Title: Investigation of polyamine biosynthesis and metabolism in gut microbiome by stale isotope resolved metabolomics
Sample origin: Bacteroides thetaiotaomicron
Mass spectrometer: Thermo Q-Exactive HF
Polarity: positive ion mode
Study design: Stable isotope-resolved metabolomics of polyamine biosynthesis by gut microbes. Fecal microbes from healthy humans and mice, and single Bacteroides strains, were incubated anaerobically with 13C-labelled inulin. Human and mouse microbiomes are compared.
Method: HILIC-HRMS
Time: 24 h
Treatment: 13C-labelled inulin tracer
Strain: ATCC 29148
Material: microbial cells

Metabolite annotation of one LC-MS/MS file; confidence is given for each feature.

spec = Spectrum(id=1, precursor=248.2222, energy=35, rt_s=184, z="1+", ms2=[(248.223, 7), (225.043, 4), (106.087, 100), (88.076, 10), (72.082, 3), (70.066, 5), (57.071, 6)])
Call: Composition C13H30NO3+; not identified further. Class: Organonitrogen compounds. Confidence 0.99.
Peak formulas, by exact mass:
- 248.223: C13H30NO3+ (precursor)
- 106.087: C4H12NO2+
- 88.076: C4H10NO+
- 70.066: C4H8N+
- 57.071: C4H9+

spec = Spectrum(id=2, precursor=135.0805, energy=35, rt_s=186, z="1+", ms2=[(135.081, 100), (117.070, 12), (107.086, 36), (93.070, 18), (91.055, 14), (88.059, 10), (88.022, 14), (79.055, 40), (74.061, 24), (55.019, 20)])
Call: Composition C9H11O+; not identified further. Confidence 1.00.
Peak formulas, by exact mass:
- 135.081: C9H11O+ (precursor)
- 117.070: C9H9+
- 107.086: C8H11+
- 93.070: C7H9+
- 91.055: C7H7+
- 79.055: C6H7+
- 55.019: C3H3O+

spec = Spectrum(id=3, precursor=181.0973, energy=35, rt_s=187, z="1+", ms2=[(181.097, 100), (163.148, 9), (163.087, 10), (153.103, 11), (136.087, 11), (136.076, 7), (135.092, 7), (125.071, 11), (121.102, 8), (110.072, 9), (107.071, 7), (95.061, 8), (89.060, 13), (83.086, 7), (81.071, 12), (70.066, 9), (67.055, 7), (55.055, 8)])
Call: Best ion formula, uncertain: C9H13N2O2+. Confidence 0.82.
Peak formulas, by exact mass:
- 181.097: C9H13N2O2+ (precursor)
- 163.087: C9H11N2O+
- 153.103: C8H13N2O+
- 136.076: C8H10NO+
- 135.092: C8H11N2+
- 125.071: C6H9N2O+
- 95.061: C5H7N2+
- 83.086: C6H11+
- 81.071: C6H9+
- 70.066: C4H8N+
- 67.055: C5H7+
- 55.055: C4H7+

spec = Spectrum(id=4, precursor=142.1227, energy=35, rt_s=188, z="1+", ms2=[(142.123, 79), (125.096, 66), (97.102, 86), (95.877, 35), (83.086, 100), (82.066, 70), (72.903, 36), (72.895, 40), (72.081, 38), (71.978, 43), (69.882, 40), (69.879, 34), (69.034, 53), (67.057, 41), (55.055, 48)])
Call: Composition C8H16NO+; not identified further. Confidence 0.96.
Peak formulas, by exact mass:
- 142.123: C8H16NO+ (precursor)
- 125.096: C8H13O+
- 97.102: C7H13+
- 83.086: C6H11+
- 82.066: C5H8N+
- 72.081: C4H10N+
- 69.034: C4H5O+
- 55.055: C4H7+

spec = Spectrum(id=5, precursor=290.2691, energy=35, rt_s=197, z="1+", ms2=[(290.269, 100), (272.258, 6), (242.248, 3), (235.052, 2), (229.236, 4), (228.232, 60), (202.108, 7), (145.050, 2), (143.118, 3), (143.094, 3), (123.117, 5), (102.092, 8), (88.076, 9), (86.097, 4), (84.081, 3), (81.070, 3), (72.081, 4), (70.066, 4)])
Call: Composition C16H36NO3+; not identified further. Confidence 0.94.
Peak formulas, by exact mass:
- 290.269: C16H36NO3+ (precursor)
- 242.248: C15H32NO+
- 228.232: C14H30NO+
- 123.117: C9H15+
- 102.092: C5H12NO+
- 88.076: C4H10NO+
- 86.097: C5H12N+
- 84.081: C5H10N+
- 81.070: C6H9+
- 72.081: C4H10N+
- 70.066: C4H8N+
